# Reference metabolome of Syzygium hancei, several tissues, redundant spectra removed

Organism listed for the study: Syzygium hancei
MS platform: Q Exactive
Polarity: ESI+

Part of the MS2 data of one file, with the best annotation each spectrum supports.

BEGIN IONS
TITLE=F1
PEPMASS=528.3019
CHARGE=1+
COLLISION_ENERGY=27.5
129.1276 999 C8H17O+
111.1173 843 C8H15+
69.0707 590 C5H9+
89.0604 296 C4H9O2+
217.1802 244 C12H25O3+
85.0291 222 C4H5O2+
199.1695 212 C12H23O2+
73.0292 208 C3H5O2+
97.0289 138 C5H5O2+
57.0708 130 C4H9+
69.0344 128 C4H5O+
73.0656 102 C4H9O+
71.0863 80 C5H11+
115.0395 74 C5H7O3+
133.0499 66 C5H9O4+
127.0393 64 C6H7O3+
145.0502 64 C6H9O4+
57.0344 61 C3H5O+
55.0550 57 C4H7+
71.0500 49 C4H7O+
85.1018 42 C6H13+
67.0551 41 C5H7+
59.0499 35
61.0293 34
55.0187 32
81.0344 29
91.0550 25
109.0292 25
END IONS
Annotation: Likely formula C23H42O12 ([M+NH4]+, ion C23H46NO12+). (p = 0.95)

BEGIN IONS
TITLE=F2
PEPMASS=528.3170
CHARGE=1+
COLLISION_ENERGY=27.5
211.1332 999 C12H19O3+
283.1541 996 C15H23O5+
81.0342 803 C5H5O+
493.2798 775 C27H41O8+ loss of H2O + NH3
285.1699 713 C15H25O5+
193.1225 604 C12H17O2+
91.0549 489 C7H7+
81.0706 444 C6H9+
93.0705 428 C7H9+
67.0551 389 C5H7+
79.0549 375 C6H7+
105.0703 375 C8H9+
83.0862 371 C6H11+
95.0498 324 C6H7O+
55.0551 316 C4H7+
83.0500 312 C5H7O+
163.1122 299 C11H15O+
119.0857 292 C9H11+
57.0344 248 C3H5O+
85.0290 220 C4H5O2+
107.0862 218 C8H11+
267.1591 200 C15H23O4+
95.0860 198 C7H11+
175.1118 190 C12H15O+
121.1013 160 C9H13+
157.1012 158 C12H13+
145.1012 157 C11H13+
69.0707 153 C5H9+
END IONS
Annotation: Likely formula C27H42O9 ([M+NH4]+, ion C27H46NO9+). (p = 0.93)

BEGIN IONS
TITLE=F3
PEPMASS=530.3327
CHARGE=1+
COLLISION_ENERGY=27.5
211.1331 999 C12H19O3+
285.1697 874 C15H25O5+
81.0342 748 C5H5O+
193.1225 739 C12H17O2+
91.0549 450 C7H7+
95.0497 370 C6H7O+
81.0706 348 C6H9+
67.0550 309 C5H7+
79.0550 308 C6H7+
105.0703 300 C8H9+
267.1591 286 C15H23O4+
495.2953 285 C27H43O8+ loss of H2O + NH3
85.0291 283 C4H5O2+
83.0862 263 C6H11+
119.0858 262 C9H11+
93.0704 230 C7H9+
157.1013 223 C12H13+
55.0551 216 C4H7+
83.0498 204 C5H7O+
175.1120 190 C12H15O+
147.1168 185 C11H15+
57.0344 176 C3H5O+
133.1015 152 C10H13+
131.0855 147 C10H11+
95.0861 142 C7H11+
129.0700 128 C10H9+
111.0808 116 C7H11O+
107.0861 114 C8H11+
END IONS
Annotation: Likely formula C27H44O9 ([M+NH4]+, ion C27H48NO9+). (p = 0.97)

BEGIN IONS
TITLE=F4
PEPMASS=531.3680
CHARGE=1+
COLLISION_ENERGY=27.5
513.3577 999 C32H49O5+ loss of H2O
67.0551 920 C5H7+
93.0705 790 C7H9+
81.0706 748 C6H9+
105.0703 648 C8H9+
79.0549 622 C6H7+
91.0548 587 C7H7+
119.0858 546 C9H11+
145.1012 519 C11H13+
131.0856 502 C10H11+
133.1013 490 C10H13+
531.3688 485 precursor
107.0859 477 C8H11+
95.0861 461 C7H11+
259.2057 461 C18H27O+
159.1170 426 C12H15+
503.3725 392
135.1169 370 C10H15+
157.1013 365 C12H13+
55.0551 358 C4H7+
147.1169 355 C11H15+
69.0707 318 C5H9+
143.0858 310 C11H11+
173.1327 306 C13H17+
121.1015 303 C9H13+
171.1169 287 C13H15+
421.3099 281 C29H41O2+
255.1587 277 C14H23O4+
END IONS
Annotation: Composition C32H51O6+; not identified further. (p = 0.96)

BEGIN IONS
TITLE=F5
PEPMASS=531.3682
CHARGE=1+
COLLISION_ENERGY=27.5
107.0860 999 C8H11+
119.0858 920 C9H11+
201.1639 833 C15H21+
95.0860 831 C7H11+
93.0704 767 C7H9+
407.3310 721 C29H43O+
133.1013 689 C10H13+
81.0706 686 C6H9+
453.3366 590 C30H45O3+ loss of C2H6O3
121.1014 589 C9H13+
159.1172 585 C12H15+
189.1641 582 C14H21+
145.1013 580 C11H13+
105.0704 556 C8H9+
219.1751 525 C15H23O+
109.1015 488 C8H13+
213.1638 475 C16H21+
67.0550 437 C5H7+
91.0548 434 C7H7+
187.1481 383 C14H19+
215.1797 353 C16H23+
79.0548 290 C6H7+
131.0856 274 C10H11+
161.1325 269 C12H17+
235.1688 266 C15H23O2+
173.1330 263 C13H17+
175.1480 259 C13H19+
147.1167 250 C11H15+
END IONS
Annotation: Composition C32H51O6+; not identified further. (p = 0.99)

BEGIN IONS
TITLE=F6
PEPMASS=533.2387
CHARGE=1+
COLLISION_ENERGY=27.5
147.0442 999 C9H7O2+
119.0495 206 C8H7O+
91.0548 100 C7H7+
153.0184 86 C7H5O4+
165.0544 53 C9H9O3+
81.0342 51 C5H5O+
95.0863 51 C7H11+
85.0291 47 C4H5O2+
309.0962 47
207.1385 45 C13H19O2+
105.0704 44 C8H9+
291.0875 42 C15H15O6+
93.0705 40 C7H9+
69.0343 37
163.0390 37
109.0289 35
137.0599 34
133.1013 32
107.0859 30
97.0290 29
119.0859 29
123.0804 29
149.0961 27
69.9472 26
67.0550 25
81.0706 24
121.1016 24
109.1020 23
END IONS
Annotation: Composition C28H37O10+; not identified further. (p = 0.96)

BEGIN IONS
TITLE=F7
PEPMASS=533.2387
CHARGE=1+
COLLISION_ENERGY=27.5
147.0441 999 C9H7O2+
119.0495 195 C8H7O+
91.0548 88 C7H7+
255.0654 56 C15H11O4+
207.1380 52 C13H19O2+
165.0548 47 C9H9O3+
309.0972 47 C15H17O7+
149.0964 39
291.0864 38
81.0343 28
95.0863 21
105.0704 20
107.0859 17
261.1269 17
67.0550 16
69.0342 16
189.1278 16
85.0291 15
148.0474 14
109.0289 13
153.0187 13
81.0705 12
93.0703 12
97.0289 12
119.0859 12
121.1016 11
123.0809 11
149.0748 11
END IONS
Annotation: Composition C28H37O10+; not identified further. (p = 0.96)

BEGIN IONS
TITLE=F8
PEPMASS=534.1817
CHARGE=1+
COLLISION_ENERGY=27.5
220.1181 999 C9H18NO5+
90.0556 501 C3H8NO2+
153.0184 316 C7H5O4+
202.1076 195 C9H16NO4+
184.0970 114 C9H14NO3+
124.0761 89 C7H10NO+
116.0347 79 C4H6NO3+
72.0452 75 C3H6NO+
98.0242 71 C4H4NO2+
142.0863 48 C7H12NO2+
171.0292 33
103.0760 32
81.0342 31
95.0495 31
85.0656 30
70.0297 26
109.0289 23
57.0706 21
143.0344 21
67.0549 20
113.0602 19
127.0391 19
177.0547 19
69.0705 18
145.0282 18
315.0698 18
297.0608 17
73.0292 16
END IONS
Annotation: Composition C22H32NO14+; not identified further. (p = 1.00)

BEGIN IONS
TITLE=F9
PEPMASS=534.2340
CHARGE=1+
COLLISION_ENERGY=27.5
137.0599 999 C8H9O2+
271.0977 291 C16H15O4+
153.0184 175 C7H5O4+
147.0441 136 C9H7O2+
315.1211 91
297.1124 77 C18H17O4+
119.0498 73 C8H7O+
161.0603 71 C10H9O2+
127.0394 69 C6H7O3+
107.0495 68 C7H7O+
149.0600 68 C9H9O2+
408.9858 66
167.0702 64 C9H11O3+
79.0550 63 C6H7+
109.0290 58 C6H5O2+
121.0657 56 C8H9O+
285.1134 54 C17H17O4+
122.0366 53
265.0859 53 C17H13O3+
271.1239 50
177.0544 49 C10H9O3+
91.0546 48 C7H7+
179.0711 44 C10H11O3+
131.0487 41 C9H7O+
105.0702 40 C8H9+
390.9728 40
69.0342 39
70.0660 39
END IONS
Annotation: Likely formula C27H32O10 ([M+NH4]+, ion C27H36NO10+). (p = 0.93).
Chance of each structure for C27H32O10 [M+NH4]+: 44% COc1cc(C(O)C(CO)Oc2ccc(C(O)C(CO)c3ccc(O)c(OC)c3)cc2OC)ccc1O; 6% COc1cc(C(O)C(CO)Oc2ccc(C(O)C(CO)Oc3ccccc3OC)cc2OC)ccc1O; 50% none of these

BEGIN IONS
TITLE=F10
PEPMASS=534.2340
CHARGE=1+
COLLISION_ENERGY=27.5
137.0599 999 C8H9O2+
271.0977 291 C16H15O4+
153.0184 175 C7H5O4+
147.0441 136 C9H7O2+
315.1211 91
297.1124 77 C18H17O4+
119.0498 73 C8H7O+
161.0603 71 C10H9O2+
127.0394 69 C6H7O3+
107.0495 68 C7H7O+
149.0600 68 C9H9O2+
408.9858 66
167.0702 64 C9H11O3+
79.0550 63 C6H7+
109.0290 58 C6H5O2+
121.0657 56 C8H9O+
285.1134 54 C17H17O4+
122.0366 53
265.0859 53 C17H13O3+
271.1239 50
177.0544 49 C10H9O3+
91.0546 48 C7H7+
179.0711 44 C10H11O3+
131.0487 41 C9H7O+
105.0702 40 C8H9+
390.9728 40
69.0342 39
70.0660 39
END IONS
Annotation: Likely formula C27H32O10 ([M+NH4]+, ion C27H36NO10+). Class: Dibenzylbutane lignans. (p = 0.93).
Chance of each structure for C27H32O10 [M+NH4]+: 44% COc1cc(C(O)C(CO)Oc2ccc(C(O)C(CO)c3ccc(O)c(OC)c3)cc2OC)ccc1O; 6% COc1cc(C(O)C(CO)Oc2ccc(C(O)C(CO)Oc3ccccc3OC)cc2OC)ccc1O; 50% none of these

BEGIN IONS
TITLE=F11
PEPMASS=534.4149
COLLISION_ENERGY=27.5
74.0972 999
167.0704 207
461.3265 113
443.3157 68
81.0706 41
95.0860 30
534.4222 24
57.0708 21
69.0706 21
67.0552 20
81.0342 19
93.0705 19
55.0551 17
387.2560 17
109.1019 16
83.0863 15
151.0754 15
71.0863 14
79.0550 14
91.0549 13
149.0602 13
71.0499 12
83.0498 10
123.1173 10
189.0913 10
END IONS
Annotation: Not annotated.

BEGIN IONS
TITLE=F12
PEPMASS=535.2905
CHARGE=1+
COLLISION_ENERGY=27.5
149.0962 999 C10H13O+
121.1015 870 C9H13+
93.0705 845 C7H9+
207.1382 622 C13H19O2+
95.0860 410 C7H11+
107.0860 307 C8H11+
91.0549 248 C7H7+
79.0549 235 C6H7+
123.0806 221 C8H11O+
119.0858 208 C9H11+
105.0703 206 C8H9+
167.1070 203 C10H15O2+
67.0551 182 C5H7+
137.0599 178 C8H9O2+
189.1272 175 C13H17O+
81.0705 174 C6H9+
163.0390 160 C9H7O3+
69.0342 153 C4H5O+
131.0855 129 C10H11+
147.0441 125 C9H7O2+
109.1017 120 C8H13+
81.0342 107 C5H5O+
85.0655 104 C5H9O+
85.0291 98 C4H5O2+
311.1486 97 C16H23O6+
135.1170 92 C10H15+
161.1325 91 C12H17+
109.0651 88 C7H9O+
END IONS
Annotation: Composition C29H43O9+; not identified further. (p = 0.93)

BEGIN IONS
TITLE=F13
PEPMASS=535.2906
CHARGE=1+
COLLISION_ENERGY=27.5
93.0705 999 C7H9+
121.1015 968 C9H13+
149.0963 786 C10H13O+
95.0862 449 C7H11+
107.0860 370 C8H11+
207.1381 332 C13H19O2+
79.0549 315 C6H7+
91.0548 272 C7H7+
105.0703 268 C8H9+
81.0706 262 C6H9+
119.0859 245 C9H11+
69.0344 236 C4H5O+
81.0342 172 C5H5O+
123.0807 171 C8H11O+
163.1119 171 C11H15O+
137.0960 165 C9H13O+
67.0550 162 C5H7+
109.1017 159 C8H13+
167.1067 159 C10H15O2+
319.2623 156
131.0857 150 C10H11+
135.1168 144 C10H15+
189.1274 141 C13H17O+
337.2734 138 C21H37O3+
85.0655 128 C5H9O+
137.0598 111 C8H9O2+
123.1170 106 C9H15+
85.0291 105 C4H5O2+
END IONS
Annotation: Composition C29H43O9+; not identified further. (p = 0.93)

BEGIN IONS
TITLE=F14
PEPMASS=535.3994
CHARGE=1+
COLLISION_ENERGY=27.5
535.3993 999 precursor
223.1329 745 C13H19O3+
81.0706 444 C6H9+
57.0707 441 C4H9+
67.0551 422 C5H7+
95.0861 380 C7H11+
71.0863 313 C5H11+
79.0549 290 C6H7+
95.0497 269 C6H7O+
55.0551 221 C4H7+
93.0704 216 C7H9+
91.0547 185 C7H7+
69.0706 167 C5H9+
83.0862 166 C6H11+
109.1016 165 C8H13+
85.1019 157 C6H13+
107.0496 157 C7H7O+
81.0341 114 C5H5O+
107.0861 107 C8H11+
97.1017 106 C7H13+
117.0701 96 C9H9+
105.0705 88 C8H9+
239.2367 80 C16H31O+
121.0649 79 C8H9O+
279.1590 79 C16H23O4+
205.1227 78 C13H17O2+
313.2740 76 C19H37O3+
131.0858 75 C10H11+
END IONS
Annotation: Composition C32H55O6+; not identified further. (p = 0.92)

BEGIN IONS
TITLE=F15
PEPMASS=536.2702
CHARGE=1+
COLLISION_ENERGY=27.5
123.0807 999 C8H11O+
225.1486 364 C13H21O3+
73.0292 166 C3H5O2+
85.0290 158 C4H5O2+
97.0290 133 C5H5O2+
181.1223 116 C11H17O2+
69.0343 97 C4H5O+
207.1382 95 C13H19O2+
145.0496 68 C6H9O4+
127.0393 58 C6H7O3+
115.0393 57 C5H7O3+
133.0498 57 C5H9O4+
57.0344 48 C3H5O+
151.1121 46 C10H15O+
121.1014 44 C9H13+
149.0963 31
95.0861 28
109.0653 28
163.0602 27
61.0291 25
163.1122 25
55.0187 24
153.0185 21
81.0342 20
109.0288 20
259.0811 20
137.0961 18
83.0497 17
END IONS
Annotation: Likely formula C24H38O12 ([M+NH4]+, ion C24H42NO12+). (p = 0.96)

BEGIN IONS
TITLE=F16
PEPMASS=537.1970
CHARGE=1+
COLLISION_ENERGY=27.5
153.0184 999 C7H5O4+
171.0289 109 C7H7O5+
315.0714 101 C13H15O9+
165.0912 96 C10H13O2+
223.1322 90
127.0393 82 C6H7O3+
81.0342 80 C5H5O+
297.0610 73 C13H13O8+
109.0287 63 C6H5O2+
135.0806 63 C9H11O+
97.0288 59 C5H5O2+
205.1231 49 C13H17O2+
69.0342 47 C4H5O+
177.1273 41 C12H17O+
175.1122 39
85.0289 38
125.0235 38
137.0596 38
143.0334 38
79.0185 36
93.0704 36
159.1171 35
95.0860 33
119.0859 33
107.0860 27
81.0706 24
123.0810 24
53.0393 23
END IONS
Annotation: Composition C26H33O12+; not identified further. (p = 0.99).
Chance of each structure for C26H34O13 [M+H-H2O]+: 13% CC(C=CC1(O)C2(C)COC1(C)CC(=O)C2)OC1OC(COC(=O)c2cc(O)c(O)c(O)c2)C(O)C(O)C1O; 87% none of these

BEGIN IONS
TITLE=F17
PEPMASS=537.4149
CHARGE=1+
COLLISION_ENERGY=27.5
537.4170 999 precursor
211.1329 454 C12H19O3+
81.0342 437 C5H5O+
57.0708 429 C4H9+
193.1225 402 C12H17O2+
81.0705 360 C6H9+
95.0860 344 C7H11+
67.0551 329 C5H7+
71.0863 293 C5H11+
83.0862 258 C6H11+
85.0290 227 C4H5O2+
91.0547 203 C7H7+
95.0497 202 C6H7O+
79.0549 189 C6H7+
55.0551 188 C4H7+
85.1017 179 C6H13+
69.0707 163 C5H9+
105.0702 144 C8H9+
93.0705 129 C7H9+
97.1018 127 C7H13+
109.1016 127 C8H13+
119.0858 124 C9H11+
147.1169 108 C11H15+
175.1119 93 C12H15O+
57.0344 92 C3H5O+
111.0809 81 C7H11O+
83.0498 79 C5H7O+
131.0858 73 C10H11+
END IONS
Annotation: Composition C32H57O6+; not identified further. Class: Glycerolipids. (p = 0.93)

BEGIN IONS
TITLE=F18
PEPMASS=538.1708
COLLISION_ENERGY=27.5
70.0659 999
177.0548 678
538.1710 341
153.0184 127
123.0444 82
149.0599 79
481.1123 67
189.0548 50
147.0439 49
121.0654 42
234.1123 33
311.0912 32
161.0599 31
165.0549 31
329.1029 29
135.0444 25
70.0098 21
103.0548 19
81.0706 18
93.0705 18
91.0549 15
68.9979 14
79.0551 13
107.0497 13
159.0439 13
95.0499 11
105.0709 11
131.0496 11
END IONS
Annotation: Unknown.

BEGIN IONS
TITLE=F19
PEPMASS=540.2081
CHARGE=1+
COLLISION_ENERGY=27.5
91.0548 999 C7H7+
107.0496 725 C7H7O+
69.0343 259 C4H5O+
85.0291 243 C4H5O2+
73.0292 228 C3H5O2+
97.0289 171 C5H5O2+
133.0496 143 C5H9O4+
191.1430 139 C13H19O+
115.0392 114 C5H7O3+
153.0184 92 C7H5O4+
145.0495 90 C6H9O4+
127.0389 77 C6H7O3+
57.0344 56 C3H5O+
229.0858 51 C14H13O3+
79.0549 50 C6H7+
121.1017 44 C9H13+
123.1173 44 C9H15+
135.0807 44 C9H11O+
61.0292 41 C2H5O2+
55.0187 34
107.0860 31
315.0704 30
163.1118 28
81.0342 27
105.0703 27
163.0605 27
133.1014 26
81.0707 25
END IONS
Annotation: Likely formula C25H30O12 ([M+NH4]+, ion C25H34NO12+). (p = 0.97)

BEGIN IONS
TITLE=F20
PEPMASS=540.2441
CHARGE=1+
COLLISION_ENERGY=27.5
91.0548 999 C7H7+
107.0496 452 C7H7O+
69.0343 307 C4H5O+
85.0291 254 C4H5O2+
191.1431 249 C13H19O+
73.0292 212 C3H5O2+
97.0290 164 C5H5O2+
153.0183 133 C7H5O4+
123.1171 103 C9H15+
127.0392 97 C6H7O3+
133.0497 94 C5H9O4+
135.0806 88 C9H11O+
115.0393 83 C5H7O3+
145.0495 79 C6H9O4+
121.1015 61 C9H13+
315.0710 60 C13H15O9+
133.1014 59 C10H13+
81.0706 53 C6H9+
57.0344 51 C3H5O+
107.0859 50 C8H11+
163.1479 48 C12H19+
229.0871 44 C14H13O3+
61.0293 38
79.0547 35
135.1172 35
55.0187 33
93.0706 31
178.0503 29
END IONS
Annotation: Likely formula C26H34O11 ([M+NH4]+, ion C26H38NO11+). (p = 0.97)

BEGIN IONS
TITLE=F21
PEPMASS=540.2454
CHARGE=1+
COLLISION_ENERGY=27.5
153.0184 999 C7H5O4+
315.0712 175 C13H15O9+
209.1539 173 C13H21O2+
191.1431 156 C13H19O+
69.0343 134 C4H5O+
171.0290 104 C7H7O5+
127.0391 66 C6H7O3+
81.0342 65 C5H5O+
297.0604 61 C13H13O8+
97.0291 60 C5H5O2+
173.1328 52 C13H17+
109.0289 50 C6H5O2+
125.0965 50
121.1016 39 C9H13+
143.0338 39 C6H7O4+
85.0293 38 C4H5O2+
107.0862 37 C8H11+
154.0215 36
125.0233 35 C6H5O3+
137.0600 34
95.0864 31 C7H11+
81.0706 28 C6H9+
79.0184 26 C5H3O+
105.0704 23 C8H9+
135.0809 21 C9H11O+
93.0703 20 C7H9+
153.0913 20
107.0133 19
END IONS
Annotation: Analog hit: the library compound | CC1=CC(=O)CC(C)(C)C1CCC(C)OC1OC(COC(=O)c2cc(O)c(O)c(O)c2)C(O)C(O)C1O | [M+NH4]+ | delta -2.0157 | -H2. Likely C26H34O11, observed as [M+NH4]+. The formula is firmer than the structure.

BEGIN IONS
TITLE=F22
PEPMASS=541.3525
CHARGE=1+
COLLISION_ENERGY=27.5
541.3524 999 precursor
79.0549 267 C6H7+
67.0551 266 C5H7+
81.0706 235 C6H9+
55.0551 225 C4H7+
91.0548 220 C7H7+
105.0703 183 C8H9+
93.0704 177 C7H9+
143.0856 144 C11H11+
97.1017 137 C7H13+
119.0858 137 C9H11+
131.0857 135 C10H11+
107.0860 131 C8H11+
145.1013 129 C11H13+
157.1013 128 C12H13+
117.0702 126 C9H9+
95.0861 116 C7H11+
129.0701 116 C10H9+
449.3048 114 C30H41O3+ loss of C3H8O3
125.0963 108 C8H13O+
155.0856 106 C12H11+
169.1013 105 C13H13+
523.3423 101 C33H47O5+ loss of H2O
83.0862 97 C6H11+
171.1168 97 C13H15+
183.1170 94 C14H15+
69.0707 89 C5H9+
133.1013 89 C10H13+
END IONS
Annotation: Composition C33H49O6+; not identified further. (p = 0.94)
